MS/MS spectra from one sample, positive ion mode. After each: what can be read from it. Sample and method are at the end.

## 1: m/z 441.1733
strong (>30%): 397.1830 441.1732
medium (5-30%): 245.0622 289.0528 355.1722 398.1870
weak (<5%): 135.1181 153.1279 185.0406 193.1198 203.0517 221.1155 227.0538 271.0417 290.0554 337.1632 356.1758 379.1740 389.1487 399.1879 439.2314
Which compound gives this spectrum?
Fragment formulas: 397.1830 C18H30NaO8+, 355.1722 C16H28NaO7+. Ion C19H30NaO10+, likely [M+Na]+ of C19H30O10; structure open. Estimated probability 0.92. Elutes at 255 s.

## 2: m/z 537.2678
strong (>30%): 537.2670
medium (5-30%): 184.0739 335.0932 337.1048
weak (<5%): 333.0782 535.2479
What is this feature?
Unknown. Elutes at 320 s.

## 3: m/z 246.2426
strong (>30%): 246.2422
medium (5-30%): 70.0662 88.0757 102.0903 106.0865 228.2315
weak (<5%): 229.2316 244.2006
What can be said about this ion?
Composition C14H32NO2+; not identified further. Estimated probability 1.00. Elutes at 303 s.

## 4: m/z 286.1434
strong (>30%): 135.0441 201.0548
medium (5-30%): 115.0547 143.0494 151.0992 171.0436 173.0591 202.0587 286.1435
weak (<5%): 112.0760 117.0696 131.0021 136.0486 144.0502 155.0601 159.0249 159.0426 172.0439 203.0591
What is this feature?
Main product ions: 201.0548 C12H9O3+, 171.0436 C11H7O2+, 143.0494 C10H7O+, 135.0441 C8H7O2+. C17H19NO3, seen as [M+H]+. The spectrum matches Piperine, O=C(C=CC=Cc1ccc2c(c1)OCO2)N1CCCCC1 (MSI level 2). Regioisomers cannot be ruled out by MS2. Elutes at 362 s.

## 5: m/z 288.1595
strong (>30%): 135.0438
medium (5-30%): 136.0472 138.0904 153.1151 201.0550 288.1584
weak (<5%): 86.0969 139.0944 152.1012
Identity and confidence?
Diagnostic: 135.0438 methylenedioxybenzyl or methoxybenzoyl. Neutral formula C17H21NO3 ([M+H]+); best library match Piperanine, SMILES c12cc(CCC=CC(=O)N3CCCCC3)ccc1OCO2. Isomers are not excluded. Elutes at 357 s.

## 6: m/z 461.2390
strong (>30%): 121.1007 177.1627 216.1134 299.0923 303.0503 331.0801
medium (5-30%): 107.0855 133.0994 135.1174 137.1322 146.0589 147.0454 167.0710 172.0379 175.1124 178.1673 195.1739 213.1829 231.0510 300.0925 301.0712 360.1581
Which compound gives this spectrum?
Assigned ions: 195.1739 C13H23O+, 177.1627 C13H21+, 121.1007 C9H13+, 107.0855 C8H11+. Composition C22H37O10+; not identified further. Estimated probability 0.91. Elutes at 252 s.

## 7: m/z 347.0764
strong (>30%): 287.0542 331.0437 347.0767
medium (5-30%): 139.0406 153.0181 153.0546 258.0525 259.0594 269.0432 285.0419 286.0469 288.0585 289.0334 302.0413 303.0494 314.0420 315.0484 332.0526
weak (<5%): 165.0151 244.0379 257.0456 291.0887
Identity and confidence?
Peaks explained: 331.0437 C16H11O8+, 287.0542 C15H11O6+, 259.0594 C14H11O5+. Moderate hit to Syringetin, COc1cc(-c2oc3cc(O)cc(O)c3c(=O)c2O)cc(OC)c1O; C17H14O8 as [M+H]+. The formula is firmer than the structure. Elutes at 243 s.

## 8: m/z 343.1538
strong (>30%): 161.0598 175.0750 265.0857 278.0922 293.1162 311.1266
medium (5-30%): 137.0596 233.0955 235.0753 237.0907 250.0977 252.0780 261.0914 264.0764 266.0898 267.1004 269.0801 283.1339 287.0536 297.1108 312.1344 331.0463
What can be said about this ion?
Peaks explained: 311.1266 C19H19O4+, 265.0857 C17H13O3+, 161.0598 C10H9O2+. Composition C20H23O5+; not identified further. Estimated probability 1.00. Elutes at 243 s.

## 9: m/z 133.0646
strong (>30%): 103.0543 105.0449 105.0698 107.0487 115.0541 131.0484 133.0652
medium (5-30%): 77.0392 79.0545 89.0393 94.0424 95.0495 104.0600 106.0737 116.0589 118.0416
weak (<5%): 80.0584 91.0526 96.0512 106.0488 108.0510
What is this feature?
Assigned ions: 115.0541 C9H7+, 107.0487 C7H7O+, 105.0698 C8H9+, 103.0543 C8H7+, 95.0495 C6H7O+, 79.0545 C6H7+. Composition C9H9O+; not identified further. Estimated probability 0.99. Elutes at 339 s.

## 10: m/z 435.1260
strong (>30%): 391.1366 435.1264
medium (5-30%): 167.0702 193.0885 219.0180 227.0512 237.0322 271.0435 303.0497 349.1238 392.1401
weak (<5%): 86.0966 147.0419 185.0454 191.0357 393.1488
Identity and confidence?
Assigned ions: 391.1366 C18H24NaO8+, 349.1238 C16H22NaO7+, 227.0512 C8H12NaO6+, 167.0702 C9H11O3+. Ion C19H24NaO10+, likely [M+Na]+ of C19H24O10; structure open. Estimated probability 0.93. Elutes at 269 s.
Candidates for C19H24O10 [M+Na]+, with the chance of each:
- C=CCc1ccc(OC2OC(COC(=O)CC(=O)O)C(O)C(O)C2O)c(OC)c1: 45%
- something else: 55%

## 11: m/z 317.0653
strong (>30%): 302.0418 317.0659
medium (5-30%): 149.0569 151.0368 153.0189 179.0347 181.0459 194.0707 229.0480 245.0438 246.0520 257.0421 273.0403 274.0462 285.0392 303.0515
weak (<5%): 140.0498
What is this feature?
Fragment formulas: 285.0392 C15H9O6+, 153.0189 C7H5O4+. Composition C16H13O7+; not identified further. Estimated probability 1.00. Elutes at 251 s.

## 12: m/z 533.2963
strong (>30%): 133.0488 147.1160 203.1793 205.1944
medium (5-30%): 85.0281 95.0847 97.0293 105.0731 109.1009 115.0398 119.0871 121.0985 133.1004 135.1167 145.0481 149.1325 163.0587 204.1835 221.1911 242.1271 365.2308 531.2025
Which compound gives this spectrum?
Fragments: 205.1944 C15H25+, 203.1793 C15H23+, 149.1325 C11H17+, 147.1160 C11H15+, 133.0488 C5H9O4+, 109.1009 C8H13+. Composition C26H45O11+; not identified further. Estimated probability 0.93. Elutes at 302 s.

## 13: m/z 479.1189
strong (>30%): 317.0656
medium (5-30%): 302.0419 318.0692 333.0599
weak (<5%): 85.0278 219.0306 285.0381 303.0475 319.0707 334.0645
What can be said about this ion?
Composition C22H23O12+; not identified further. Class: Flavonoids. Estimated probability 0.99. Elutes at 243 s.

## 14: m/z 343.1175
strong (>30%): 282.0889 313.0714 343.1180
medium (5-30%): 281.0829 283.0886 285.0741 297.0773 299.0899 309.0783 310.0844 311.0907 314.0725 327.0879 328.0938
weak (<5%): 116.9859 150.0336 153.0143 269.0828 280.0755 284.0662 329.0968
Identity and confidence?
Losses: CH4O (methanol) to 311.0907. C19H18O6, seen as [M+H]+. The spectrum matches Scutellarein tetramethyl ether, COc1ccc(-c2cc(=O)c3c(OC)c(OC)c(OC)cc3o2)cc1 (MSI level 2). Stereochemistry is not determined. Elutes at 347 s.

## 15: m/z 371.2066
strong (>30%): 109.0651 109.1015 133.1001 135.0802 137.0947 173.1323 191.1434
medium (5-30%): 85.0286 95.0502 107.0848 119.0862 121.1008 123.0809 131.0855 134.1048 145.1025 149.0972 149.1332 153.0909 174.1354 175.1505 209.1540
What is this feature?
Fragments: 191.1434 C13H19O+, 173.1323 C13H17+, 135.0802 C9H11O+, 133.1001 C10H13+, 109.1015 C8H13+, 109.0651 C7H9O+. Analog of 2-Cyclohexen-1-one, 3-[3-(beta-D-glucopyranosyloxy)butyl]-2,4,4-trimethyl- (CC(CC=C1C(C)C(=O)CCC1(C)C)OC1OC(CO)C(O)C(O)C1O); mass difference -2.0157, -H2. That gives C19H30O7 ([M+H]+). The formula is firmer than the structure. Elutes at 238 s.

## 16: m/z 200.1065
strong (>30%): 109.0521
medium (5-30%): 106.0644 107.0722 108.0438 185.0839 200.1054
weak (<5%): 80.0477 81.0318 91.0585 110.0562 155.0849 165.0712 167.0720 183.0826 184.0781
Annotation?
Peaks explained: 108.0438 C6H6NO+, 106.0644 C7H8N+. Ion C13H14NO+, likely [M+H]+ of C13H13NO; structure open. Estimated probability 0.99. Elutes at 335 s.

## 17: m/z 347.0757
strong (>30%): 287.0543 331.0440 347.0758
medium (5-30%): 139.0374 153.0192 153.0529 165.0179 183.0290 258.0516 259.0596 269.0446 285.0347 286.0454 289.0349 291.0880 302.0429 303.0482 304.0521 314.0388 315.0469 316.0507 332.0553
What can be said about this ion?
Fragment formulas: 331.0440 C16H11O8+, 303.0482 C15H11O7+, 287.0543 C15H11O6+, 259.0596 C14H11O5+, 183.0290 C8H7O5+, 165.0179 C8H5O4+. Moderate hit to Syringetin, c1(OC)cc(-c2oc3cc(O)cc(O)c3c(=O)c2O)cc(OC)c1O; C17H14O8 as [M+H]+. The formula is firmer than the structure. Elutes at 299 s.

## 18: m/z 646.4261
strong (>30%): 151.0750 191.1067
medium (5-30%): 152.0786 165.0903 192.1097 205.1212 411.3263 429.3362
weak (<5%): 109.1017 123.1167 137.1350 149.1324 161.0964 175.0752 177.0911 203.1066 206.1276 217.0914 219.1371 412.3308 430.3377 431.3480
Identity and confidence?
Unassigned. Elutes at 295 s.

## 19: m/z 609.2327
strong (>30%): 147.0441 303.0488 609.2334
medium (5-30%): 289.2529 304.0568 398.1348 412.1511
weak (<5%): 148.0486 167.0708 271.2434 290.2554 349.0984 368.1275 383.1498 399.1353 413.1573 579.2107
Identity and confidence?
Unknown. Elutes at 274 s.

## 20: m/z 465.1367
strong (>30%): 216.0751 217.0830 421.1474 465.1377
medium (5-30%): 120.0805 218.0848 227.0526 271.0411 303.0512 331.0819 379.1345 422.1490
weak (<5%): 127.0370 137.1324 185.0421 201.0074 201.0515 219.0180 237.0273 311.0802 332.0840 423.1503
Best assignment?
Fragments: 421.1474 C19H26NaO9+, 379.1345 C17H24NaO8+, 331.0819 C17H15O7+, 217.0830 C11H14NaO3+. Ion C20H26NaO11+, likely [M+Na]+ of C20H26O11; structure open. Estimated probability 0.91. Elutes at 265 s.
Candidates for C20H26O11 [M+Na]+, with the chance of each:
- CC=Cc1cc(OC)c(OC2OC(COC(=O)CC(=O)O)C(O)C(O)C2O)c(OC)c1 (in silico): 18%
- something else: 82%

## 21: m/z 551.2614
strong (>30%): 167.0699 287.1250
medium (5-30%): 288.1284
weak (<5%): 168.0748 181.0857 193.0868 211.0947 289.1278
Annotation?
Fragment formulas: 287.1250 C15H20NaO4+, 167.0699 C9H11O3+. Composition C30H40NaO8+; not identified further. Estimated probability 0.92. Elutes at 267 s.

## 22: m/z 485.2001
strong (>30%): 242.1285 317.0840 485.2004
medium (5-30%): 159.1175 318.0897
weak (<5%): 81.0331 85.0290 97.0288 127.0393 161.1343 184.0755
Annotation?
No confident match or formula. Elutes at 280 s.

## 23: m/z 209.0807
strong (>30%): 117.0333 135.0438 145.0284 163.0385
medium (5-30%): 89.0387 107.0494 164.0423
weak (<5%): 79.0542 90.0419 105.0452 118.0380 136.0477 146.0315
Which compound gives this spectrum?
Losses: C2H6O (ethanol) to 163.0385, C3H6O2 (methyl acetate or propionic acid) to 135.0438. Marker ions: 163.0385 caffeoyl acylium. [M+H]+ of Ethyl caffeate (C11H12O4); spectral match. CCOC(=O)C=Cc1ccc(O)c(O)c1. Elutes at 275 s.

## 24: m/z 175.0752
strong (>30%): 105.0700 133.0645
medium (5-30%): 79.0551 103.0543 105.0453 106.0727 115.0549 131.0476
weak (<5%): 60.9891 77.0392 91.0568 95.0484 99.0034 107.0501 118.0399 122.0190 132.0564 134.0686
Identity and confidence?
Fragment formulas: 133.0645 C9H9O+, 115.0549 C9H7+, 105.0700 C8H9+. Composition C11H11O2+; not identified further. Estimated probability 1.00. Elutes at 339 s.
Candidates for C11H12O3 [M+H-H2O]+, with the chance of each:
- [4-[(1S)-1-hydroxyprop-2-enyl]phenyl] acetate, C=CC(O)c1ccc(OC(C)=O)cc1: 18%
- something else: 82%

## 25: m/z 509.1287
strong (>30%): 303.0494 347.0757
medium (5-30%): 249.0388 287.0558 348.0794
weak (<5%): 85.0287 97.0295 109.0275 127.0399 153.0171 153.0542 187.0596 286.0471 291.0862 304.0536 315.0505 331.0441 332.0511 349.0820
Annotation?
Fragment formulas: 347.0757 C17H15O8+, 303.0494 C15H11O7+, 249.0388 C12H9O6+. Ion C23H25O13+, likely [M+H]+ of C23H24O13; structure open. Class: Flavonoids. Estimated probability 0.94. Elutes at 244 s.

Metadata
Source given for the study: food metagenome
Mass spectrometer: maXis
Study design: Global FoodOmics survey of fruit and vegetable metabolomes from many different foods, extracted with ethanol and profiled by untargeted LC-MS/MS. Each food item is a separate sample, with blanks and a standard mix as controls.
Preparation in this study: Standard ethanol extraction; C18 reversed-phase UHPLC; Bruker maXis Impact QTOF, positive polarity data-dependent LC-MS/MS.
This injection: extract: ethanol; material: blueberry; treatment: raw; method: dilution 1x
Study: GFOP - Food - Plate16 fruit/veg
Tags: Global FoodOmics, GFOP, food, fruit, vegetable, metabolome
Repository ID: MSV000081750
